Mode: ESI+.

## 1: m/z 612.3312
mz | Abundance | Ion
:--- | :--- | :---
107.0491 | 21 | C7H7O+
123.0439 | 21 | C7H7O2+
133.0647 | 14 | C9H9O+
149.0596 | 14 | C9H9O2+
187.1116 | 26 | C13H15O+
211.0753 | 11 | C14H11O2+
263.1428 | 12 | C19H19O+
279.1378 | 22 | C19H19O2+
395.2003 | 30 | C28H27O2+
409.2164 | 12 | C29H29O2+
449.2468 | 12 | C32H33O2+
559.2836 | 100 | C38H39O4+
560.2868 | 21 | 
577.2939 | 20 | C38H41O5+
-> Ion C38H46NO6+, likely [M+NH4]+ of C38H42O6; structure open. Eluted at 6.5 min.

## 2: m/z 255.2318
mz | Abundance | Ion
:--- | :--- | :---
57.0701 | 58 | C4H9+
69.0699 | 66 | C5H9+
71.0854 | 45 | C5H11+
81.0698 | 61 | C6H9+
83.0855 | 60 | C6H11+
95.0854 | 65 | C7H11+
97.0647 | 100 | C6H9O+
109.1009 | 52 | C8H13+
113.0595 | 63 | C6H9O2+
125.0599 | 57 | 
135.1167 | 50 | C10H15+
214.2164 | 49 | 
219.2091 | 43 | 
237.1838 | 61 | 
-> Composition C16H31O2+; not identified further. Eluted at 6.5 min.

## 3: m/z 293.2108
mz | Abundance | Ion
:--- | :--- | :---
71.0855 | 4 | C5H11+
81.0698 | 2 | C6H9+
93.0698 | 2 | C7H9+
95.0491 | 3 | C6H7O+
95.0854 | 3 | C7H11+
99.0804 | 4 | C6H11O+
107.0854 | 2 | C8H11+
149.0959 | 2 | C10H13O+
151.1116 | 15 | C10H15O+
163.1115 | 2 | C11H15O+
165.1273 | 2 | C11H17O+
177.1273 | 2 | C12H17O+
275.2001 | 4 | C18H27O2+
293.2107 | 100 | C18H29O3+ (precursor)
-> Composition C18H29O3+; not identified further. Eluted at 6.3 min.

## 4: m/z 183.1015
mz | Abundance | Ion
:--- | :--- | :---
93.0698 | 20 | C7H9+
95.0491 | 59 | C6H7O+
95.0854 | 31 | C7H11+
97.0647 | 20 | C6H9O+
99.0440 | 21 | C5H7O2+
113.9636 | 38 | 
123.0439 | 100 | C7H7O2+
123.0802 | 42 | C8H11O+
125.0596 | 53 | C7H9O2+
131.9741 | 27 | 
137.0960 | 32 | C9H13O+
155.0701 | 42 | C8H11O3+
165.0908 | 58 | C10H13O2+
183.1017 | 31 | C10H15O3+ (precursor)
-> Composition C10H15O3+; not identified further. Eluted at 5.4 min.

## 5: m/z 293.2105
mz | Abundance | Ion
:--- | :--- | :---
81.0699 | 26 | C6H9+
93.0698 | 23 | C7H9+
95.0490 | 24 | C6H7O+
95.0855 | 27 | C7H11+
99.0440 | 34 | C5H7O2+
99.0803 | 22 | C6H11O+
107.0854 | 28 | C8H11+
119.0854 | 21 | C9H11+
125.0960 | 22 | C8H13O+
135.1168 | 21 | C10H15+
137.0961 | 21 | C9H13O+
151.1116 | 24 | C10H15O+
275.2001 | 43 | C18H27O2+
293.2101 | 100 | C18H29O3+ (precursor)
-> Composition C18H29O3+; not identified further. Eluted at 5.6 min.

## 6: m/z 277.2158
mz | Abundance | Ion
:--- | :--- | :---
67.0543 | 24 | C5H7+
71.0855 | 45 | C5H11+
79.0542 | 29 | C6H7+
81.0698 | 47 | C6H9+
93.0698 | 63 | C7H9+
95.0854 | 37 | C7H11+
99.0804 | 39 | C6H11O+
107.0854 | 47 | C8H11+
121.1011 | 50 | C9H13+
135.1167 | 63 | C10H15+
149.1323 | 22 | C11H17+
179.1429 | 65 | C12H19O+
235.1691 | 21 | C15H23O2+
277.2159 | 100 | C18H29O2+ (precursor)
-> Composition C18H29O2+; not identified further. Eluted at 6.7 min.

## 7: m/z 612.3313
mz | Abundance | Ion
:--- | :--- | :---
107.0491 | 22 | C7H7O+
123.0440 | 21 | C7H7O2+
133.0647 | 17 | C9H9O+
149.0596 | 17 | C9H9O2+
187.1116 | 28 | C13H15O+
263.1428 | 15 | C19H19O+
277.1221 | 12 | C19H17O2+
279.1378 | 24 | C19H19O2+
395.2005 | 25 | C28H27O2+
409.2161 | 18 | C29H29O2+
449.2473 | 13 | C32H33O2+
559.2838 | 100 | C38H39O4+
560.2875 | 24 | 
577.2936 | 18 | C38H41O5+
-> Ion C38H46NO6+, likely [M+NH4]+ of C38H42O6; structure open. Eluted at 6.3 min.

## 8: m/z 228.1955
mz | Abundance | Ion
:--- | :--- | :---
55.0545 | 13 | C4H7+
67.0543 | 17 | C5H7+
81.0698 | 26 | C6H9+
83.0854 | 34 | C6H11+
95.0854 | 56 | C7H11+
97.1011 | 21 | C7H13+
100.1120 | 100 | C6H14N+
109.1011 | 53 | C8H13+
119.9751 | 14 | 
163.9648 | 27 | 
175.1480 | 37 | C13H19+
186.9807 | 17 | 
193.1586 | 17 | C13H21O+
209.1662 | 25 | 
-> Composition C13H26NO2+; not identified further. Eluted at 6.7 min.

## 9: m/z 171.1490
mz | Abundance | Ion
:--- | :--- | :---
55.0546 | 3 | C4H7+
69.0699 | 2 | 
72.0444 | 30 | C3H6NO+
83.0854 | 8 | C6H11+
84.0444 | 13 | C4H6NO+
89.0709 | 59 | C3H9N2O+
107.0853 | 2 | 
109.1012 | 2 | 
125.0960 | 2 | 
130.0499 | 23 | 
148.0184 | 4 | 
148.9771 | 6 | 
153.0908 | 3 | 
171.1491 | 100 | C9H19N2O+ (precursor)
-> Ion C9H19N2O+, likely [M+H]+ of C9H18N2O; structure open. Eluted at 6.5 min.
Ranked candidates for C9H18N2O [M+H]+: 3-Cyclohexyl-1,1-dimethylurea, CN(C)C(=O)NC1CCCCC1: 0.14 | something else: 0.86

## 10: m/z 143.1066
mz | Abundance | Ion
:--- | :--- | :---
55.0545 | 24 | C4H7+
69.0335 | 14 | C4H5O+
71.0491 | 100 | C4H7O+
83.0489 | 16 | C5H7O+
83.0854 | 19 | C6H11+
85.0647 | 49 | C5H9O+
97.0283 | 17 | 
97.1011 | 28 | C7H13+
98.0600 | 54 | 
107.0855 | 51 | C8H11+
120.0235 | 26 | 
125.0232 | 73 | 
125.0959 | 46 | C8H13O+
143.1067 | 31 | C8H15O2+ (precursor)
-> Composition C8H15O2+; not identified further. Eluted at 5.6 min.

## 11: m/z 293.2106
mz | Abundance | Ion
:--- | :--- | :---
71.0855 | 7 | C5H11+
81.0698 | 10 | C6H9+
95.0491 | 8 | C6H7O+
95.0856 | 8 | C7H11+
99.0440 | 6 | C5H7O2+
99.0803 | 7 | C6H11O+
107.0854 | 7 | C8H11+
109.1011 | 7 | C8H13+
121.1009 | 7 | C9H13+
125.0960 | 5 | C8H13O+
149.0958 | 5 | C10H13O+
151.1114 | 13 | C10H15O+
275.2003 | 13 | C18H27O2+
293.2105 | 100 | C18H29O3+ (precursor)
-> Composition C18H29O3+; not identified further. Eluted at 6.1 min.

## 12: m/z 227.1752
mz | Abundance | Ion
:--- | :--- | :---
81.0698 | 9 | C6H9+
83.0854 | 13 | C6H11+
95.0854 | 15 | C7H11+
97.1011 | 9 | C7H13+
100.1120 | 100 | C6H14N+
109.1011 | 19 | C8H13+
123.0803 | 8 | C8H11O+
125.0960 | 10 | C8H13O+
151.1115 | 8 | C10H15O+
163.9646 | 10 | 
175.1479 | 11 | 
186.9807 | 7 | 
209.1664 | 29 | 
227.1754 | 59 | C12H23N2O2+ (precursor)
-> Composition C12H23N2O2+; not identified further. Eluted at 6.5 min.

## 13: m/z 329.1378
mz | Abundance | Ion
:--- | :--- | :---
67.0543 | 2 | 
69.0700 | 2 | 
70.0783 | 2 | 
81.0699 | 5 | C6H9+
83.0853 | 3 | 
95.0855 | 4 | 
105.0333 | 10 | C7H5O+
109.1012 | 3 | 
119.0491 | 34 | C8H7O+
121.1009 | 2 | 
149.0596 | 79 | C9H9O2+
150.0631 | 4 | 
163.0751 | 100 | C10H11O2+
164.0784 | 5 | 
-> Composition C19H21O5+; not identified further. Eluted at 6.3 min.

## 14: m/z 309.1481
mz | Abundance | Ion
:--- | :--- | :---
93.0698 | 38 | C7H9+
107.0490 | 87 | C7H7O+
133.0647 | 86 | C9H9O+
137.0596 | 100 | C8H9O2+
147.0803 | 39 | C10H11O+
161.0595 | 65 | C10H9O2+
162.0673 | 96 | C10H10O2+•
185.0961 | 40 | C13H13O+
211.0752 | 41 | C14H11O2+
235.0751 | 74 | C16H11O2+
255.1020 | 33 | C16H15O3+
267.1010 | 43 | C17H15O3+
277.1217 | 37 | C19H17O2+
291.1933 | 47 | 
-> Composition C20H21O3+; not identified further. Eluted at 5.5 min.

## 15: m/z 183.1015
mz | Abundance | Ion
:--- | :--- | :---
95.0491 | 53 | C6H7O+
95.0855 | 26 | C7H11+
97.0648 | 21 | C6H9O+
99.0440 | 23 | C5H7O2+
113.9636 | 25 | 
118.9672 | 38 | 
123.0440 | 100 | C7H7O2+
123.0803 | 47 | C8H11O+
125.0597 | 55 | C7H9O2+
137.0961 | 35 | C9H13O+
141.9833 | 39 | 
155.0701 | 39 | C8H11O3+
165.0909 | 61 | C10H13O2+
183.1014 | 37 | C10H15O3+ (precursor)
-> Ion C10H15O3+, likely [M+H]+ of C10H14O3; structure open. Eluted at 6.4 min.

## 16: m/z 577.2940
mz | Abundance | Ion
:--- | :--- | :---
107.0491 | 59 | C7H7O+
123.0438 | 65 | C7H7O2+
133.0646 | 43 | C9H9O+
147.0802 | 22 | C10H11O+
149.0596 | 27 | C9H9O2+
163.0751 | 21 | C10H11O2+
187.1115 | 35 | C13H15O+
211.0752 | 28 | C14H11O2+
223.0751 | 37 | C15H11O2+
275.1254 | 36 | 
279.1375 | 29 | C19H19O2+
385.1787 | 21 | C26H25O3+
395.2002 | 33 | C28H27O2+
559.2828 | 100 | C38H39O4+
-> Formula only (level 4): ion C38H41O5+; adduct uncertain. Eluted at 6.5 min.

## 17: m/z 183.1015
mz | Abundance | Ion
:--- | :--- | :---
93.0698 | 23 | C7H9+
95.0491 | 61 | C6H7O+
95.0854 | 30 | C7H11+
99.0440 | 24 | C5H7O2+
113.9636 | 36 | 
118.9673 | 26 | 
123.0439 | 100 | C7H7O2+
123.0802 | 49 | C8H11O+
125.0596 | 60 | C7H9O2+
137.0961 | 41 | C9H13O+
141.9834 | 26 | 
155.0701 | 41 | C8H11O3+
165.0909 | 65 | C10H13O2+
183.1015 | 37 | C10H15O3+ (precursor)
-> Ion C10H15O3+, likely [M+H]+ of C10H14O3; structure open. Eluted at 6.2 min.

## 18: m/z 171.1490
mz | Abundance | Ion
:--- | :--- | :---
55.0544 | 3 | C4H7+
72.0444 | 29 | C3H6NO+
83.0855 | 8 | C6H11+
84.0444 | 12 | C4H6NO+
89.0709 | 55 | C3H9N2O+
107.0855 | 3 | C8H11+
125.0960 | 3 | C8H13O+
130.0078 | 3 | 
130.0498 | 21 | 
130.9663 | 3 | 
148.0183 | 7 | 
148.9769 | 9 | 
153.0910 | 4 | 
171.1491 | 100 | C9H19N2O+ (precursor)
-> Ion C9H19N2O+, likely [M+H]+ of C9H18N2O; structure open. Eluted at 5.7 min.
Ranked candidates for C9H18N2O [M+H]+: 3-Cyclohexyl-1,1-dimethylurea, CN(C)C(=O)NC1CCCCC1: 0.14 | something else: 0.86

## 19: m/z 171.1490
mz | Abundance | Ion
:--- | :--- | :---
55.0545 | 3 | C4H7+
72.0444 | 29 | C3H6NO+
83.0854 | 9 | C6H11+
84.0443 | 13 | C4H6NO+
89.0708 | 61 | C3H9N2O+
97.0075 | 3 | 
125.0961 | 3 | C8H13O+
130.0077 | 3 | 
130.0498 | 23 | 
130.9662 | 3 | 
148.0183 | 9 | 
148.9769 | 10 | 
153.0907 | 4 | 
171.1490 | 100 | C9H19N2O+ (precursor)
-> Ion C9H19N2O+, likely [M+H]+ of C9H18N2O; structure open. Eluted at 5.5 min.
Ranked candidates for C9H18N2O [M+H]+: 3-Cyclohexyl-1,1-dimethylurea, CN(C)C(=O)NC1CCCCC1: 0.14 | something else: 0.86

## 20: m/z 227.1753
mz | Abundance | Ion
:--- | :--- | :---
81.0699 | 9 | C6H9+
83.0855 | 13 | C6H11+
95.0855 | 18 | C7H11+
97.1012 | 10 | C7H13+
100.1120 | 100 | C6H14N+
107.0854 | 7 | C8H11+
109.1012 | 25 | C8H13+
123.0804 | 9 | C8H11O+
125.0961 | 11 | C8H13O+
151.1116 | 10 | C10H15O+
163.9648 | 10 | 
175.1480 | 11 | 
209.1672 | 27 | 
227.1757 | 62 | C12H23N2O2+ (precursor)
-> Composition C12H23N2O2+; not identified further. Eluted at 6.3 min.

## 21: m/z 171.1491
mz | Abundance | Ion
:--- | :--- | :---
55.0546 | 2 | 
72.0444 | 31 | C3H6NO+
83.0854 | 8 | C6H11+
84.0443 | 13 | C4H6NO+
89.0709 | 57 | C3H9N2O+
107.0854 | 2 | C8H11+
109.1011 | 2 | 
125.0959 | 2 | 
130.0498 | 23 | 
130.9661 | 2 | 
148.0183 | 4 | 
148.9769 | 6 | 
153.0909 | 2 | 
171.1491 | 100 | C9H19N2O+ (precursor)
-> Ion C9H19N2O+, likely [M+H]+ of C9H18N2O; structure open. Eluted at 6.3 min.
Ranked candidates for C9H18N2O [M+H]+: 3-Cyclohexyl-1,1-dimethylurea, CN(C)C(=O)NC1CCCCC1: 0.14 | something else: 0.86

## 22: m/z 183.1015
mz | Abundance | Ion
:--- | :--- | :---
93.0698 | 25 | C7H9+
95.0490 | 56 | C6H7O+
95.0854 | 32 | C7H11+
97.0647 | 23 | C6H9O+
99.0440 | 32 | C5H7O2+
113.9636 | 42 | 
123.0439 | 100 | C7H7O2+
123.0803 | 51 | C8H11O+
125.0596 | 71 | C7H9O2+
131.9742 | 27 | 
137.0960 | 49 | C9H13O+
155.0700 | 43 | C8H11O3+
165.0908 | 75 | C10H13O2+
183.1015 | 45 | C10H15O3+ (precursor)
-> Composition C10H15O3+; not identified further. Eluted at 5.7 min.

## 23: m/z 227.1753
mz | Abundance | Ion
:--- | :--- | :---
81.0698 | 9 | C6H9+
83.0854 | 14 | C6H11+
95.0855 | 16 | C7H11+
97.1011 | 10 | C7H13+
100.1120 | 100 | C6H14N+
109.1011 | 26 | C8H13+
123.0803 | 11 | C8H11O+
125.0960 | 16 | C8H13O+
127.1116 | 10 | C8H15O+
133.1009 | 8 | C10H13+
151.1116 | 12 | C10H15O+
175.1480 | 10 | 
209.1674 | 27 | 
227.1756 | 67 | C12H23N2O2+ (precursor)
-> Composition C12H23N2O2+; not identified further. Eluted at 5.9 min.

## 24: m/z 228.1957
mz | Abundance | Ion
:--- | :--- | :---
55.0545 | 12 | C4H7+
67.0543 | 14 | C5H7+
81.0699 | 20 | C6H9+
83.0855 | 27 | C6H11+
95.0855 | 42 | C7H11+
97.1011 | 16 | C7H13+
100.1120 | 100 | C6H14N+
101.1153 | 11 | 
109.1012 | 50 | C8H13+
123.0803 | 11 | C8H11O+
133.1011 | 12 | C10H13+
175.1480 | 28 | C13H19+
193.1585 | 17 | C13H21O+
209.1674 | 20 | 
-> Composition C13H26NO2+; not identified further. Eluted at 5.5 min.

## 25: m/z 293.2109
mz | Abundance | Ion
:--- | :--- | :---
71.0492 | 20 | C4H7O+
71.0855 | 22 | C5H11+
81.0699 | 36 | C6H9+
93.0699 | 23 | C7H9+
95.0854 | 29 | C7H11+
99.0440 | 20 | C5H7O2+
107.0855 | 31 | C8H11+
123.0802 | 26 | C8H11O+
125.0963 | 22 | C8H13O+
149.0231 | 28 | 
149.0962 | 19 | C10H13O+
151.1114 | 29 | C10H15O+
275.2002 | 39 | C18H27O2+
293.2111 | 100 | C18H29O3+ (precursor)
-> Composition C18H29O3+; not identified further. Class: Fatty Acyls. Eluted at 6.6 min.

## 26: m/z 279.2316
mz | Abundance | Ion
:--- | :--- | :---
67.0543 | 66 | C5H7+
69.0699 | 12 | C5H9+
81.0699 | 98 | C6H9+
93.0699 | 12 | C7H9+
95.0854 | 100 | C7H11+
107.0854 | 10 | C8H11+
109.1011 | 42 | C8H13+
121.1009 | 11 | C9H13+
123.1167 | 27 | C9H15+
135.1167 | 10 | C10H15+
137.1324 | 19 | C10H17+
149.0232 | 23 | 
173.1322 | 12 | 
279.2317 | 40 | C18H31O2+ (precursor)
-> Composition C18H31O2+; not identified further. Eluted at 6.6 min.

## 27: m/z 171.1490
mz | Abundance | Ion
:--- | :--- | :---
55.0544 | 3 | C4H7+
72.0444 | 32 | C3H6NO+
83.0854 | 10 | C6H11+
84.0443 | 16 | C4H6NO+
89.0708 | 57 | C3H9N2O+
97.0074 | 3 | 
125.0961 | 3 | C8H13O+
130.0077 | 2 | 
130.0498 | 25 | 
130.9663 | 3 | 
148.0183 | 6 | 
148.9768 | 9 | 
153.0907 | 3 | 
171.1490 | 100 | C9H19N2O+ (precursor)
-> Ion C9H19N2O+, likely [M+H]+ of C9H18N2O; structure open. Eluted at 5.8 min.
Ranked candidates for C9H18N2O [M+H]+: 3-Cyclohexyl-1,1-dimethylurea, CN(C)C(=O)NC1CCCCC1: 0.14 | something else: 0.86

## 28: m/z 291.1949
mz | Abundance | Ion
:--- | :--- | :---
67.0543 | 19 | C5H7+
71.0855 | 14 | C5H11+
99.0804 | 14 | C6H11O+
107.0854 | 20 | C8H11+
109.1010 | 15 | C8H13+
111.0803 | 17 | C7H11O+
135.0804 | 15 | C9H11O+
165.0909 | 65 | C10H13O2+
171.1013 | 16 | C9H15O3+
193.1221 | 30 | C12H17O2+
245.1897 | 17 | C17H25O+
249.1573 | 16 | 
273.1847 | 17 | C18H25O2+
291.1942 | 100 | C18H27O3+ (precursor)
-> Composition C18H27O3+; not identified further. Eluted at 6.4 min.

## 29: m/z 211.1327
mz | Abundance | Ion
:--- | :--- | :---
81.0698 | 6 | C6H9+
93.0698 | 6 | C7H9+
95.0854 | 9 | C7H11+
99.0440 | 15 | C5H7O2+
105.0335 | 51 | C7H5O+
109.1012 | 8 | C8H13+
133.1009 | 9 | C10H13+
135.1166 | 7 | C10H15+
149.0596 | 100 | C9H9O2+
150.0629 | 6 | 
153.0908 | 9 | C9H13O2+
170.0962 | 43 | 
175.1117 | 6 | C12H15O+
193.1223 | 10 | C12H17O2+
-> Ion C12H19O3+, likely [M+H]+ of C12H18O3; structure open. Eluted at 6.3 min.

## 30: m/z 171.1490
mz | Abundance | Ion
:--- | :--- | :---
55.0544 | 3 | C4H7+
72.0443 | 30 | C3H6NO+
83.0854 | 8 | C6H11+
84.0443 | 14 | C4H6NO+
89.0708 | 58 | C3H9N2O+
107.0855 | 3 | C8H11+
109.1009 | 2 | 
125.0961 | 2 | 
130.0498 | 24 | 
130.9665 | 2 | 
148.0184 | 3 | 
148.9769 | 6 | 
153.0908 | 3 | 
171.1490 | 100 | C9H19N2O+ (precursor)
-> Ion C9H19N2O+, likely [M+H]+ of C9H18N2O; structure open. Eluted at 6.6 min.
Ranked candidates for C9H18N2O [M+H]+: 3-Cyclohexyl-1,1-dimethylurea, CN(C)C(=O)NC1CCCCC1: 0.14 | something else: 0.86

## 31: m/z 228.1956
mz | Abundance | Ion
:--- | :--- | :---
55.0545 | 13 | C4H7+
67.0543 | 16 | C5H7+
69.0699 | 13 | C5H9+
81.0698 | 25 | C6H9+
83.0854 | 27 | C6H11+
95.0854 | 53 | C7H11+
97.1011 | 19 | C7H13+
100.1120 | 100 | C6H14N+
109.1012 | 50 | C8H13+
133.1011 | 12 | C10H13+
163.9646 | 23 | 
175.1481 | 42 | C13H19+
193.1585 | 18 | C13H21O+
209.1665 | 22 | 
-> Composition C13H26NO2+; not identified further. Eluted at 6.5 min.

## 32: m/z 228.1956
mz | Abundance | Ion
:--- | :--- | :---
55.0545 | 13 | C4H7+
67.0543 | 18 | C5H7+
69.0699 | 14 | C5H9+
81.0699 | 22 | C6H9+
83.0854 | 28 | C6H11+
95.0854 | 54 | C7H11+
97.1011 | 20 | C7H13+
100.1120 | 100 | C6H14N+
109.1011 | 49 | C8H13+
133.1011 | 13 | C10H13+
163.9646 | 15 | 
175.1480 | 33 | C13H19+
193.1586 | 18 | C13H21O+
209.1668 | 21 | 
-> Composition C13H26NO2+; not identified further. Eluted at 6.3 min.

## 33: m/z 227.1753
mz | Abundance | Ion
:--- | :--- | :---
81.0699 | 9 | C6H9+
83.0854 | 13 | C6H11+
95.0855 | 14 | C7H11+
97.1011 | 10 | C7H13+
100.1120 | 100 | C6H14N+
109.1011 | 25 | C8H13+
123.0803 | 10 | C8H11O+
125.0959 | 16 | C8H13O+
127.1117 | 11 | C8H15O+
151.1116 | 9 | C10H15O+
167.0700 | 9 | 
175.1480 | 9 | 
209.1676 | 25 | 
227.1757 | 58 | C12H23N2O2+ (precursor)
-> Composition C12H23N2O2+; not identified further. Eluted at 5.6 min.

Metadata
Source given for the study: built environment
MS platform: Q Exactive
Study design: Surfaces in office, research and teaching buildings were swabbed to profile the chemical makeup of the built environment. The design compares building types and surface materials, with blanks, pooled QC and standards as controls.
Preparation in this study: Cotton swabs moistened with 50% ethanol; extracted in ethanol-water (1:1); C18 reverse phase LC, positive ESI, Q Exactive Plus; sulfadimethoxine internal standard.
Method: C18 positive ESI Q Exactive Plus
Extract: 50% ethanol
Title: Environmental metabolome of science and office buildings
